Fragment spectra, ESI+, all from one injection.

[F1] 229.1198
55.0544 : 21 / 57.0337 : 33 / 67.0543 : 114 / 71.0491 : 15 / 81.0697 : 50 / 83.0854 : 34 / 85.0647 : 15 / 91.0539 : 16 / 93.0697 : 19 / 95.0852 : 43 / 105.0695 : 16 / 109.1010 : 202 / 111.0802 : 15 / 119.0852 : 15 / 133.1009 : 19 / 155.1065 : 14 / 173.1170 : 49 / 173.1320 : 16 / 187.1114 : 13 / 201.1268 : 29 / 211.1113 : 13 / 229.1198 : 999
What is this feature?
Ion formula C13H18NaO2+; adduct and structure open. Another ion of the same compound would help confirm this. Elutes at 515 s.
Fragment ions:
  m/z 55.0544 C4H7+
  m/z 57.0337 C3H5O+
  m/z 67.0543 C5H7+
  m/z 71.0491 C4H7O+
  m/z 81.0697 C6H9+
  m/z 83.0854 C6H11+
  m/z 85.0647 C5H9O+
  m/z 91.0539 C7H7+
  m/z 93.0697 C7H9+
  m/z 95.0852 C7H11+
  m/z 105.0695 C8H9+
  m/z 109.1010 C8H13+
  m/z 111.0802 C7H11O+
  m/z 119.0852 C9H11+
  m/z 133.1009 C10H13+ (C3H5NaO2 lost)
  m/z 155.1065 C9H15O2+ (C4H3Na lost)
  m/z 187.1114 C13H15O+ (H3NaO lost)
  m/z 229.1198 C13H18NaO2+ (precursor)

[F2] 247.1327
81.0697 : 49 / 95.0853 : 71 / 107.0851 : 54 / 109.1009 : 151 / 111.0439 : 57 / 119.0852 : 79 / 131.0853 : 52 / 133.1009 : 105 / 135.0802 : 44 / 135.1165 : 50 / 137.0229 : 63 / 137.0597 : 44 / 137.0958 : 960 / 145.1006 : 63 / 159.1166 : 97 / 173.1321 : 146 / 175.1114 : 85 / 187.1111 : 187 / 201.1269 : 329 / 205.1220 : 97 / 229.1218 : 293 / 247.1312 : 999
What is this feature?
Ion formula C15H19O3+; adduct and structure open. Elutes at 516 s.
Fragment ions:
  m/z 81.0697 C6H9+
  m/z 95.0853 C7H11+
  m/z 107.0851 C8H11+
  m/z 109.1009 C8H13+
  m/z 111.0439 C6H7O2+
  m/z 119.0852 C9H11+
  m/z 131.0853 C10H11+
  m/z 133.1009 C10H13+
  m/z 135.0802 C9H11O+
  m/z 135.1165 C10H15+
  m/z 137.0229 C7H5O3+
  m/z 137.0597 C8H9O2+
  m/z 137.0958 C9H13O+
  m/z 145.1006 C11H13+
  m/z 159.1166 C12H15+ (C3H4O3 lost)
  m/z 173.1321 C13H17+ (C2H2O3 lost)
  m/z 175.1114 C12H15O+ (C3H4O2 lost)
  m/z 187.1111 C13H15O+ (C2H4O2 lost)
  m/z 201.1269 C14H17O+ (CH2O2 lost)
  m/z 205.1220 C13H17O2+ (C2H2O lost)
  m/z 229.1218 C15H17O2+ (H2O lost)
  m/z 247.1312 C15H19O3+ (precursor)

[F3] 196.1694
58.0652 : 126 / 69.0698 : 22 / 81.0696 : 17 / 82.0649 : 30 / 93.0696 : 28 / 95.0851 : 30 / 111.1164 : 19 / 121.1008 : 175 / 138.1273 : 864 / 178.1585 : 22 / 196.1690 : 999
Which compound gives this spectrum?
Ion formula C12H22NO+; adduct and structure open. Elutes at 517 s.
Fragment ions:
  m/z 58.0652 C3H8N+
  m/z 121.1008 C9H13+ (C3H9NO lost)
  m/z 138.1273 C9H16N+ (C3H6O lost)
  m/z 196.1690 C12H22NO+ (precursor)

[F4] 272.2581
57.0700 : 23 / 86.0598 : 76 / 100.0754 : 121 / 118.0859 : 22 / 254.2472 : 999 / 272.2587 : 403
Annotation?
C16H34NO2+; most likely C16H33NO2 as [M+H]+. No structure assigned. Elutes at 526 s.
Structure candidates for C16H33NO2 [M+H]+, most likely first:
  CCCCCCCCCCCCN1CCOC(O)C1 (in silico): 0.11
  none of these: 0.89
Fragment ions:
  m/z 86.0598 C4H8NO+
  m/z 100.0754 C5H10NO+
  m/z 254.2472 C16H32NO+ (H2O lost)
  m/z 272.2587 C16H34NO2+ (precursor)

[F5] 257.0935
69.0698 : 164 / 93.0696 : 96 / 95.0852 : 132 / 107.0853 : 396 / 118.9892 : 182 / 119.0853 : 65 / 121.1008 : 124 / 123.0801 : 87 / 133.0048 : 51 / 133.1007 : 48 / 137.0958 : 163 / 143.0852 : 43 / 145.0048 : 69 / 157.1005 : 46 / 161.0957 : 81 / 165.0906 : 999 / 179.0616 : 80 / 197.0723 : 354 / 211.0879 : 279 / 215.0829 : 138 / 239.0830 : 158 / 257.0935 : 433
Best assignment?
Ion formula C13H18ClO3+; adduct and structure open. Elutes at 527 s.
Fragment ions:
  m/z 69.0698 C5H9+
  m/z 93.0696 C7H9+
  m/z 95.0852 C7H11+
  m/z 107.0853 C8H11+
  m/z 118.9892 C4H4ClO2+
  m/z 119.0853 C9H11+
  m/z 121.1008 C9H13+
  m/z 123.0801 C8H11O+
  m/z 133.0048 C5H6ClO2+
  m/z 133.1007 C10H13+
  m/z 137.0958 C9H13O+
  m/z 143.0852 C11H11+
  m/z 145.0048 C6H6ClO2+
  m/z 157.1005 C12H13+ (CH5ClO3 lost)
  m/z 161.0957 C11H13O+ (C2H5ClO2 lost)
  m/z 165.0906 C10H13O2+ (C3H5ClO lost)
  m/z 179.0616 C11H12Cl+ (C2H6O3 lost)
  m/z 197.0723 C11H14ClO+ (C2H4O2 lost)
  m/z 211.0879 C12H16ClO+ (CH2O2 lost)
  m/z 215.0829 C11H16ClO2+ (C2H2O lost)
  m/z 239.0830 C13H16ClO2+ (H2O lost)
  m/z 257.0935 C13H18ClO3+ (precursor)

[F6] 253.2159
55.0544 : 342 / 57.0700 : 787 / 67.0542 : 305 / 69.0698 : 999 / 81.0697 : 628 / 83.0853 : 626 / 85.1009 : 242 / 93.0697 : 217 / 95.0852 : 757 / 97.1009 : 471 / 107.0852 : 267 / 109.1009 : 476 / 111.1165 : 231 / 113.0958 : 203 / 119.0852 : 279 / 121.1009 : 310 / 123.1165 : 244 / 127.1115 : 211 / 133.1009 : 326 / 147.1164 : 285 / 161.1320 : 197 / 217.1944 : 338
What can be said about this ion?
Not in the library, but it fragments like FA 18:1 offset by -30.0470 = -C2H6. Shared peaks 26, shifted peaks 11. Likely C16H28O2, observed as [M+H]+. The formula is firmer than the structure. Elutes at 529 s.
Fragment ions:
  m/z 55.0544 C4H7+
  m/z 57.0700 C4H9+
  m/z 67.0542 C5H7+
  m/z 69.0698 C5H9+
  m/z 81.0697 C6H9+
  m/z 83.0853 C6H11+
  m/z 85.1009 C6H13+
  m/z 93.0697 C7H9+
  m/z 95.0852 C7H11+
  m/z 97.1009 C7H13+
  m/z 107.0852 C8H11+
  m/z 109.1009 C8H13+
  m/z 111.1165 C8H15+
  m/z 113.0958 C7H13O+
  m/z 119.0852 C9H11+
  m/z 121.1009 C9H13+
  m/z 123.1165 C9H15+
  m/z 127.1115 C8H15O+
  m/z 133.1009 C10H13+
  m/z 217.1944 C16H25+ (2 H2O lost)

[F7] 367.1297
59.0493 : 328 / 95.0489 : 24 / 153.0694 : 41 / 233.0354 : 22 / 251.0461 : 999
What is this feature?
C18H24O6P+; most likely C18H23O6P as [M+H]+. No structure assigned. Class: Organic phosphoric acids and derivatives. Elutes at 534 s.
Fragment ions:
  m/z 59.0493 C3H7O+
  m/z 153.0694 C12H9+
  m/z 251.0461 C12H12O4P+

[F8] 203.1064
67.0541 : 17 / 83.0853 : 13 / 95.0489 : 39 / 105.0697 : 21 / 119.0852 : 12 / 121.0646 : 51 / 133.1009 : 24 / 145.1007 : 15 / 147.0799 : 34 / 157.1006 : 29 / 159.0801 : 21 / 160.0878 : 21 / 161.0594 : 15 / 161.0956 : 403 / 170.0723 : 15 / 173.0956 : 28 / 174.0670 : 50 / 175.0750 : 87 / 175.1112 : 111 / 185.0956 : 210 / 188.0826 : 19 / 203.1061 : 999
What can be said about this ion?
Ion formula C13H15O2+; adduct and structure open. Elutes at 535 s.
Fragment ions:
  m/z 67.0541 C5H7+
  m/z 95.0489 C6H7O+
  m/z 105.0697 C8H9+ (C5H6O2 lost)
  m/z 121.0646 C8H9O+ (C5H6O lost)
  m/z 133.1009 C10H13+ (C3H2O2 lost)
  m/z 147.0799 C10H11O+ (C3H4O lost)
  m/z 157.1006 C12H13+ (CH2O2 lost)
  m/z 159.0801 C11H11O+ (C2H4O lost)
  m/z 161.0956 C11H13O+ (C2H2O lost)
  m/z 173.0956 C12H13O+ (CH2O lost)
  m/z 174.0670 C11H10O2+•
  m/z 175.0750 C11H11O2+ (C2H4 lost)
  m/z 175.1112 C12H15O+ (CO lost)
  m/z 185.0956 C13H13O+ (H2O lost)
  m/z 203.1061 C13H15O2+ (precursor)

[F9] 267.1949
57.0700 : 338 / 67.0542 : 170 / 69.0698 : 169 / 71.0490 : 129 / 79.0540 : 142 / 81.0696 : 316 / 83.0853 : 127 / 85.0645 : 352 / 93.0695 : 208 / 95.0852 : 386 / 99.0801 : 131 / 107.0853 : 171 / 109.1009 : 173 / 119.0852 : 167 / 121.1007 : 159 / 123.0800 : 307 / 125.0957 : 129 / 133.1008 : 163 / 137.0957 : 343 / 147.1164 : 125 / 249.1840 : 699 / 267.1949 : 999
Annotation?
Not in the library, but it fragments like FA 18:3;O offset by -28.0313 = -C2H4. (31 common, 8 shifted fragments) Ion C16H27O3+, neutral C16H26O3. Likely change: C2H4 fewer (chain two carbons shorter). Treat the relationship as a lead only. Elutes at 548 s.
Fragment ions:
  m/z 57.0700 C4H9+
  m/z 67.0542 C5H7+
  m/z 69.0698 C5H9+
  m/z 71.0490 C4H7O+
  m/z 79.0540 C6H7+
  m/z 81.0696 C6H9+
  m/z 83.0853 C6H11+
  m/z 85.0645 C5H9O+
  m/z 93.0695 C7H9+
  m/z 95.0852 C7H11+
  m/z 99.0801 C6H11O+
  m/z 107.0853 C8H11+
  m/z 109.1009 C8H13+
  m/z 119.0852 C9H11+
  m/z 121.1007 C9H13+
  m/z 123.0800 C8H11O+
  m/z 125.0957 C8H13O+
  m/z 133.1008 C10H13+
  m/z 137.0957 C9H13O+
  m/z 147.1164 C11H15+
  m/z 249.1840 C16H25O2+ (H2O lost)
  m/z 267.1949 C16H27O3+ (precursor)

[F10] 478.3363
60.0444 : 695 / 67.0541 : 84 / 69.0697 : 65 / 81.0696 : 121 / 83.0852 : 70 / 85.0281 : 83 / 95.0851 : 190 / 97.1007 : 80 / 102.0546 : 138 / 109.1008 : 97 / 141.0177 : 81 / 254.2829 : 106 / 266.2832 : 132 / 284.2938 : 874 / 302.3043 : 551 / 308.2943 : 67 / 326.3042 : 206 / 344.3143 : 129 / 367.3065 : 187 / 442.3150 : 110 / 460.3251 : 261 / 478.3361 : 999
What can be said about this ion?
Ion formula C24H48NO8+; adduct and structure open. Elutes at 549 s.
Fragment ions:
  m/z 60.0444 C2H6NO+
  m/z 67.0541 C5H7+
  m/z 69.0697 C5H9+
  m/z 81.0696 C6H9+
  m/z 83.0852 C6H11+
  m/z 85.0281 C4H5O2+
  m/z 95.0851 C7H11+
  m/z 97.1007 C7H13+
  m/z 102.0546 C4H8NO2+
  m/z 109.1008 C8H13+
  m/z 141.0177 C6H5O4+
  m/z 254.2829 C17H36N+
  m/z 266.2832 C18H36N+
  m/z 284.2938 C18H38NO+
  m/z 302.3043 C18H40NO2+
  m/z 308.2943 C20H38NO+
  m/z 326.3042 C20H40NO2+
  m/z 344.3143 C20H42NO3+
  m/z 442.3150 C24H44NO6+ (2 H2O lost)
  m/z 460.3251 C24H46NO7+ (H2O lost)
  m/z 478.3361 C24H48NO8+ (precursor)

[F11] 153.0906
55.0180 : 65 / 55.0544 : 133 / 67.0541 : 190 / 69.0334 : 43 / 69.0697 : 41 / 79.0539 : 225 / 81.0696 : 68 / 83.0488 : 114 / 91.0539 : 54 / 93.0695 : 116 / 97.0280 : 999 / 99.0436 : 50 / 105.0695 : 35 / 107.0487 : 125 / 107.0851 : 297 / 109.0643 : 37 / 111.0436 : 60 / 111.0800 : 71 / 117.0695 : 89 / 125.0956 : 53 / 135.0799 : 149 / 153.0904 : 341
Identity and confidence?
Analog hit: 6-Pentyl-2H-pyran-2-one | CCCCCc1cccc(=O)o1 | [M+H]+ | delta -14.0157 | -CH2. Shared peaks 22, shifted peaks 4. Ion C9H13O2+, neutral C9H12O2. Probably one CH2 fewer (demethylated form or lower homolog); the site is not known. The link is tentative. Elutes at 549 s.
Fragment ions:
  m/z 55.0180 C3H3O+ (C6H10O lost)
  m/z 55.0544 C4H7+ (C5H6O2 lost)
  m/z 67.0541 C5H7+ (C4H6O2 lost)
  m/z 69.0334 C4H5O+ (C5H8O lost)
  m/z 69.0697 C5H9+ (C4H4O2 lost)
  m/z 79.0539 C6H7+ (C3H6O2 lost)
  m/z 81.0696 C6H9+ (C3H4O2 lost)
  m/z 83.0488 C5H7O+ (C4H6O lost)
  m/z 91.0539 C7H7+ (C2H6O2 lost)
  m/z 93.0695 C7H9+ (C2H4O2 lost)
  m/z 97.0280 C5H5O2+ (C4H8 lost)
  m/z 99.0436 C5H7O2+ (C4H6 lost)
  m/z 105.0695 C8H9+ (CH4O2 lost)
  m/z 107.0487 C7H7O+ (C2H6O lost)
  m/z 107.0851 C8H11+ (CH2O2 lost)
  m/z 111.0436 C6H7O2+ (C3H6 lost)
  m/z 117.0695 C9H9+ (2 H2O lost)
  m/z 125.0956 C8H13O+ (CO lost)
  m/z 135.0799 C9H11O+ (H2O lost)
  m/z 153.0904 C9H13O2+ (precursor)

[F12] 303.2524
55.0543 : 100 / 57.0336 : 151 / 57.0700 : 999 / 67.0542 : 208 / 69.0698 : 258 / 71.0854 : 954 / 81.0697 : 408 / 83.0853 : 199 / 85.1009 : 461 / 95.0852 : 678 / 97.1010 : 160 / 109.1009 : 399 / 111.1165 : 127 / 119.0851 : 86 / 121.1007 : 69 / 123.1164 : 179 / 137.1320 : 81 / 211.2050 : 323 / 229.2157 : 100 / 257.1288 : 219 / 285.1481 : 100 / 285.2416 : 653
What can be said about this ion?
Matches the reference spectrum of MG 14:0: C17H34O4, ion [M+H]+. The spectrum gives chain length, not branching or attachment site. Class: monoacylglycerol. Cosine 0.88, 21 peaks. Elutes at 550 s.
Fragment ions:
  m/z 55.0543 C4H7+
  m/z 57.0336 C3H5O+
  m/z 57.0700 C4H9+
  m/z 67.0542 C5H7+
  m/z 69.0698 C5H9+
  m/z 71.0854 C5H11+
  m/z 81.0697 C6H9+
  m/z 83.0853 C6H11+
  m/z 85.1009 C6H13+
  m/z 95.0852 C7H11+
  m/z 97.1010 C7H13+
  m/z 109.1009 C8H13+
  m/z 111.1165 C8H15+
  m/z 123.1164 C9H15+
  m/z 137.1320 C10H17+
  m/z 211.2050 C14H27O+ (C3H8O3 lost)
  m/z 229.2157 C14H29O2+ (C3H6O2 lost)
  m/z 285.2416 C17H33O3+ (H2O lost)

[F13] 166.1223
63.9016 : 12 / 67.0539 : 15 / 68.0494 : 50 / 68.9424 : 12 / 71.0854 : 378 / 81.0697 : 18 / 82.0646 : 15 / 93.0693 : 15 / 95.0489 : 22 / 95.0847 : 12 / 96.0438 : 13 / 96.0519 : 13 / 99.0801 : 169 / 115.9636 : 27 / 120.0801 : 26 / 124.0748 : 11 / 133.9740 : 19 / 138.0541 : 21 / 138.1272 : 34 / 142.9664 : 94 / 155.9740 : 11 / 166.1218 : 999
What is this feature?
Ion formula C10H16NO+; adduct and structure open. Elutes at 551 s.
Fragment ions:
  m/z 67.0539 C5H7+ (C5H9NO lost)
  m/z 68.0494 C4H6N+ (C6H10O lost)
  m/z 71.0854 C5H11+ (C5H5NO lost)
  m/z 81.0697 C6H9+ (C4H7NO lost)
  m/z 95.0489 C6H7O+ (C4H9N lost)
  m/z 99.0801 C6H11O+ (C4H5N lost)
  m/z 120.0801 C8H10N+ (C2H6O lost)
  m/z 138.1272 C9H16N+ (CO lost)
  m/z 166.1218 C10H16NO+ (precursor)

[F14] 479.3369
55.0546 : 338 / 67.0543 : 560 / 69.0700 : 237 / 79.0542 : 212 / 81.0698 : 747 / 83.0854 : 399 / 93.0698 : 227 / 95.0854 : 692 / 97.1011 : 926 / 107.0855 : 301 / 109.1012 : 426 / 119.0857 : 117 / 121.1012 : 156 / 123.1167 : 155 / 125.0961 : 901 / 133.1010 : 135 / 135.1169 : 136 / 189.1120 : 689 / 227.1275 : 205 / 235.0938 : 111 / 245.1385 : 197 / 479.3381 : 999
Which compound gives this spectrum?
Ion formula C28H47O6+; adduct and structure open. Elutes at 555 s.
Fragment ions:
  m/z 55.0546 C4H7+
  m/z 67.0543 C5H7+
  m/z 69.0700 C5H9+
  m/z 79.0542 C6H7+
  m/z 81.0698 C6H9+
  m/z 83.0854 C6H11+
  m/z 93.0698 C7H9+
  m/z 95.0854 C7H11+
  m/z 97.1011 C7H13+
  m/z 107.0855 C8H11+
  m/z 109.1012 C8H13+
  m/z 119.0857 C9H11+
  m/z 121.1012 C9H13+
  m/z 123.1167 C9H15+
  m/z 125.0961 C8H13O+
  m/z 133.1010 C10H13+
  m/z 135.1169 C10H15+
  m/z 189.1120 C9H17O4+
  m/z 227.1275 C12H19O4+
  m/z 245.1385 C12H21O5+
  m/z 479.3381 C28H47O6+ (precursor)

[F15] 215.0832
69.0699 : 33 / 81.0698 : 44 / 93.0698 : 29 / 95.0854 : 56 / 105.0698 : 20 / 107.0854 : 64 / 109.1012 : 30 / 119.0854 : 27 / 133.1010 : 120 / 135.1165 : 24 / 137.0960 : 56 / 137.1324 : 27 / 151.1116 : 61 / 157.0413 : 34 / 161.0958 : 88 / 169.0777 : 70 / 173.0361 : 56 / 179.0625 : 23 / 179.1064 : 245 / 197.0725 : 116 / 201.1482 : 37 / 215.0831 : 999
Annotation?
C11H16ClO2+; most likely C11H15ClO2 as [M+H]+. No structure assigned. Elutes at 560 s.
Fragment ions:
  m/z 69.0699 C5H9+
  m/z 81.0698 C6H9+
  m/z 93.0698 C7H9+
  m/z 95.0854 C7H11+
  m/z 105.0698 C8H9+
  m/z 107.0854 C8H11+
  m/z 109.1012 C8H13+
  m/z 119.0854 C9H11+ (C2H5ClO2 lost)
  m/z 133.1010 C10H13+ (CH3ClO2 lost)
  m/z 135.1165 C10H15+ (CHClO2 lost)
  m/z 137.0960 C9H13O+ (C2H3ClO lost)
  m/z 151.1116 C10H15O+ (CHClO lost)
  m/z 157.0413 C8H10ClO+ (C3H6O lost)
  m/z 161.0958 C11H13O+ (H3ClO lost)
  m/z 169.0777 C10H14Cl+ (CH2O2 lost)
  m/z 173.0361 C8H10ClO2+ (C3H6 lost)
  m/z 179.0625 C11H12Cl+ (2 H2O lost)
  m/z 179.1064 C11H15O2+ (HCl lost)
  m/z 197.0725 C11H14ClO+ (H2O lost)
  m/z 215.0831 C11H16ClO2+ (precursor)

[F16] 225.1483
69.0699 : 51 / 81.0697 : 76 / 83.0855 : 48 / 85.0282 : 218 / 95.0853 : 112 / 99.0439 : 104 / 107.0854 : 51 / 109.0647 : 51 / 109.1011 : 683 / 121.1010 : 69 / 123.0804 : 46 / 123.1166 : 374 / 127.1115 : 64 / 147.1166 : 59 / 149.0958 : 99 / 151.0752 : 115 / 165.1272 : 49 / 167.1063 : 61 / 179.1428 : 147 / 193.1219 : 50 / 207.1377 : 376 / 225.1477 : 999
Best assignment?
Level 3: related to the [M+H-H2O]+ ion of 2-(6-hydroxy-6-methyloctyl)-2H-furan-5-one, CCC(C)(O)CCCCCC1C=CC(=O)O1, with +O (+15.9949 Da). (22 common, 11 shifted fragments) That gives C13H21O3+. The formula is firmer than the structure. Elutes at 561 s.
Fragment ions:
  m/z 69.0699 C5H9+
  m/z 81.0697 C6H9+
  m/z 83.0855 C6H11+
  m/z 95.0853 C7H11+
  m/z 99.0439 C5H7O2+
  m/z 107.0854 C8H11+
  m/z 109.0647 C7H9O+
  m/z 109.1011 C8H13+
  m/z 121.1010 C9H13+
  m/z 123.0804 C8H11O+
  m/z 123.1166 C9H15+
  m/z 127.1115 C8H15O+ (C5H6O2 lost)
  m/z 147.1166 C11H15+ (C2H6O3 lost)
  m/z 149.0958 C10H13O+ (C3H8O2 lost)
  m/z 151.0752 C9H11O2+ (C4H10O lost)
  m/z 165.1272 C11H17O+ (C2H4O2 lost)
  m/z 167.1063 C10H15O2+ (C3H6O lost)
  m/z 179.1428 C12H19O+ (CH2O2 lost)
  m/z 207.1377 C13H19O2+ (H2O lost)
  m/z 225.1477 C13H21O3+ (precursor)

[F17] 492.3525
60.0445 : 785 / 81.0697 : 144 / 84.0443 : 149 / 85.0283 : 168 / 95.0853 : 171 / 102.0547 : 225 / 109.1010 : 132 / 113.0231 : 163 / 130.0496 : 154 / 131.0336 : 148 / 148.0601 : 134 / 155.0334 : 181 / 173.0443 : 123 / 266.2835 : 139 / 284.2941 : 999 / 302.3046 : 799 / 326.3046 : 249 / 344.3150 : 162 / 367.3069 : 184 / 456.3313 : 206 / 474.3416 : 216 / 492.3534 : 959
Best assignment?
C25H50NO8+; most likely C25H49NO8 as [M+H]+. No structure assigned. Elutes at 572 s.
Fragment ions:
  m/z 60.0445 C2H6NO+
  m/z 81.0697 C6H9+
  m/z 84.0443 C4H6NO+
  m/z 85.0283 C4H5O2+
  m/z 95.0853 C7H11+
  m/z 102.0547 C4H8NO2+
  m/z 109.1010 C8H13+
  m/z 113.0231 C5H5O3+
  m/z 130.0496 C5H8NO3+
  m/z 131.0336 C5H7O4+
  m/z 148.0601 C5H10NO4+
  m/z 155.0334 C7H7O4+
  m/z 173.0443 C7H9O5+
  m/z 266.2835 C18H36N+
  m/z 284.2941 C18H38NO+
  m/z 302.3046 C18H40NO2+
  m/z 326.3046 C20H40NO2+
  m/z 344.3150 C20H42NO3+
  m/z 456.3313 C25H46NO6+ (2 H2O lost)
  m/z 474.3416 C25H48NO7+ (H2O lost)
  m/z 492.3534 C25H50NO8+ (precursor)

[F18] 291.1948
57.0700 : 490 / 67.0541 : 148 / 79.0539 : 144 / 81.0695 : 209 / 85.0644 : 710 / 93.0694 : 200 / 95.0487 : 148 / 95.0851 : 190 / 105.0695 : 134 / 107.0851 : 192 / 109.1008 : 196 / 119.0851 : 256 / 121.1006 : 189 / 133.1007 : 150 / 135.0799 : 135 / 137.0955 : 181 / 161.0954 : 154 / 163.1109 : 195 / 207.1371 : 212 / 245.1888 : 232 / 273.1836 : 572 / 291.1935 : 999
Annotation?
Level 3: related to FA 18:4, with +O -H2 (+13.9793 Da). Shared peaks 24, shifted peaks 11. Likely C18H26O3, observed as [M+H]+. The scaffold is a hypothesis. Elutes at 573 s.
Fragment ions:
  m/z 57.0700 C4H9+
  m/z 67.0541 C5H7+
  m/z 79.0539 C6H7+
  m/z 81.0695 C6H9+
  m/z 85.0644 C5H9O+
  m/z 93.0694 C7H9+
  m/z 95.0487 C6H7O+
  m/z 95.0851 C7H11+
  m/z 105.0695 C8H9+
  m/z 107.0851 C8H11+
  m/z 109.1008 C8H13+
  m/z 119.0851 C9H11+
  m/z 121.1006 C9H13+
  m/z 133.1007 C10H13+
  m/z 135.0799 C9H11O+
  m/z 137.0955 C9H13O+
  m/z 161.0954 C11H13O+
  m/z 163.1109 C11H15O+
  m/z 207.1371 C13H19O2+ (C5H8O lost)
  m/z 273.1836 C18H25O2+ (H2O lost)
  m/z 291.1935 C18H27O3+ (precursor)

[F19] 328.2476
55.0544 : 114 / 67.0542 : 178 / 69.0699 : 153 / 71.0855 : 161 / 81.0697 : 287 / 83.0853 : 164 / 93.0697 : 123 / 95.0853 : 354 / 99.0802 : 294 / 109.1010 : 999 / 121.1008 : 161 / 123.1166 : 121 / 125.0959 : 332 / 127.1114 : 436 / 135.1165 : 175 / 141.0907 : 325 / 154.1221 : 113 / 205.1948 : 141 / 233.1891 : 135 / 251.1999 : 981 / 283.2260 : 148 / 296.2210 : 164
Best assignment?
Ion formula C18H34NO4+; adduct and structure open. Elutes at 576 s.
Fragment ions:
  m/z 55.0544 C4H7+
  m/z 67.0542 C5H7+
  m/z 69.0699 C5H9+
  m/z 71.0855 C5H11+
  m/z 81.0697 C6H9+
  m/z 83.0853 C6H11+
  m/z 93.0697 C7H9+
  m/z 95.0853 C7H11+
  m/z 99.0802 C6H11O+
  m/z 109.1010 C8H13+
  m/z 121.1008 C9H13+
  m/z 123.1166 C9H15+
  m/z 125.0959 C8H13O+
  m/z 127.1114 C8H15O+
  m/z 135.1165 C10H15+
  m/z 141.0907 C8H13O2+
  m/z 154.1221 C9H16NO+
  m/z 205.1948 C15H25+
  m/z 233.1891 C16H25O+ (C2H9NO3 lost)
  m/z 251.1999 C16H27O2+ (C2H7NO2 lost)
  m/z 283.2260 C17H31O3+ (CH3NO lost)
  m/z 296.2210 C17H30NO3+ (CH4O lost)

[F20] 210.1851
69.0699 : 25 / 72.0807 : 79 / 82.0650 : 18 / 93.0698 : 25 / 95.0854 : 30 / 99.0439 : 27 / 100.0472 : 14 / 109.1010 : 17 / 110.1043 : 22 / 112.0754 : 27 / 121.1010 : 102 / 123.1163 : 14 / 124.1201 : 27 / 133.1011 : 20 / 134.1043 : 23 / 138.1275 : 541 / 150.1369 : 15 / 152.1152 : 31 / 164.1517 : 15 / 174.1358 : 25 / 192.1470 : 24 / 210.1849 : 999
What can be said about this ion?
Ion formula C13H24NO+; adduct and structure open. Elutes at 579 s.
Fragment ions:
  m/z 69.0699 C5H9+
  m/z 72.0807 C4H10N+
  m/z 93.0698 C7H9+
  m/z 95.0854 C7H11+
  m/z 112.0754 C6H10NO+ (C7H14 lost)
  m/z 121.1010 C9H13+ (C4H11NO lost)
  m/z 138.1275 C9H16N+ (C4H8O lost)
  m/z 210.1849 C13H24NO+ (precursor)

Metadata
Source given for the study: environmental samples
Preparation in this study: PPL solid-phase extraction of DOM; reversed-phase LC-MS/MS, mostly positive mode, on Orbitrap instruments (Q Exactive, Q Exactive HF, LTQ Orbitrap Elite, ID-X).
This injection: material: algae extract; method: laboratory 16; extract: PPL solid-phase extraction
Data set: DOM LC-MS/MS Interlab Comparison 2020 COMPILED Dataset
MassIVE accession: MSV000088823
